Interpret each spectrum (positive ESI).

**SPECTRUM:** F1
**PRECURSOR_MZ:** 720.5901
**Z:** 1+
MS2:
150.1304 113; 184.0723 999 [C5H15NO4P+]
191.1469 139; 248.1898 114
308.2888 95; 355.2329 101
378.3080 132 [C20H45NO3P+]; 433.2303 128
575.5258 120; 577.5544 102 [C38H73O3+]
578.5583 101; 579.5165 198 [C33H72O5P+]
579.5626 142; 582.1978 101
622.3688 97; 718.5797 210
718.6480 95; 720.5865 671 [C40H83NO7P+ precursor]
ether phosphatidylcholine; PC O-32:0; C40H82NO7P; [M+H]+. RT 12.5 min.

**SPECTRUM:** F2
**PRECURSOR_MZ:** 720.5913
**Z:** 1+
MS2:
98.9900 56; 173.0256 53
184.0729 999 [C5H15NO4P+]; 185.0761 97
226.9570 52; 311.3070 55
314.3164 73; 445.9823 62
577.5525 223; 578.5580 186
579.5436 78; 686.4552 167
686.9443 103; 687.4512 63
695.9119 64; 717.5555 55
718.5681 241; 720.5859 358 [C40H83NO7P+ precursor]
ether phosphatidylcholine; PC O-32:0; C40H82NO7P; [M+H]+. RT 12.9 min.

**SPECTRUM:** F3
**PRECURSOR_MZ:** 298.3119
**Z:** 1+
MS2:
102.0889 53; 131.1218 59
185.8871 38; 186.1857 44 [C11H24NO+]
209.1795 40; 214.9846 38
238.2515 89 [C16H32N+]; 240.2502 49
252.8741 50; 256.2629 999 [C16H34NO+]
257.1996 34; 257.2658 224
258.2707 45; 258.8716 38
259.2496 55; 265.2602 51
273.1720 49; 298.3091 486 [C19H40NO+ precursor]
Ion C19H40NO+, likely [M+H]+ of C19H39NO; structure open. Confidence 0.95. RT 12.7 min.
Candidates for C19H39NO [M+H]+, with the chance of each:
  Hexadecanoic acid propylamide, CCCCCCCCCCCCCCCC(=O)NCCC, p=0.17
  none of these, p=0.83

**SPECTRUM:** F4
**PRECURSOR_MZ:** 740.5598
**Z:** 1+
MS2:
120.9662 226; 136.0904 143
145.9968 161; 150.1295 248
183.2159 135; 184.0717 224 [C5H15NO4P+]
269.1411 135; 441.3332 143 [C22H50O6P+]
538.5334 132 [C38H68N+]; 577.5435 145
579.5447 135 [C41H71O+]; 698.5127 217 [C39H73NO7P+]
736.4899 150; 737.5129 139
737.5967 141; 737.6208 150
738.7132 217; 740.5551 999 [C42H79NO7P+ precursor]
ether phosphatidylcholine; PC O-34:4; C42H78NO7P; [M+H]+. Sum composition; the individual chains are not resolved. RT 13.2 min.

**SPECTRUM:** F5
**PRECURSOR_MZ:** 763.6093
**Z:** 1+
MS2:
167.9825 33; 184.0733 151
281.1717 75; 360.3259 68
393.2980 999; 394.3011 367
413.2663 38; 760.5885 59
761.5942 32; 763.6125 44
The ion is C44H84NaO8+. Confidence 0.99. RT 13.3 min.

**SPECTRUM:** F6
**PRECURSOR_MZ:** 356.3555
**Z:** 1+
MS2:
95.0858 8 [C7H11+]; 96.1026 9
109.1013 22 [C8H13+]; 127.1596 7
208.2249 8; 227.2199 8
264.2725 7; 277.2873 11 [C20H37+]
295.2985 14 [C20H39O+]; 313.2917 13
331.2959 7; 332.3020 13
338.3415 47 [C22H44NO+]; 339.3259 110 [C22H43O2+]
340.3246 38; 342.3182 10
354.3897 7; 356.3521 999 [C22H46NO2+ precursor]
Ion C22H46NO2+, likely [M+H]+ of C22H45NO2; structure open. Confidence 0.98. RT 12.9 min.
Candidates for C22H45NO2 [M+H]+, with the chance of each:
  Arachidoyl Ethanolamide, CCCCCCCCCCCCCCCCCCCC(=O)NCCO, p=0.33
  none of these, p=0.67

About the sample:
Organism or sample type: Streptococcus mutans
Acquired on: maXis
Material: biofilm extract
Project: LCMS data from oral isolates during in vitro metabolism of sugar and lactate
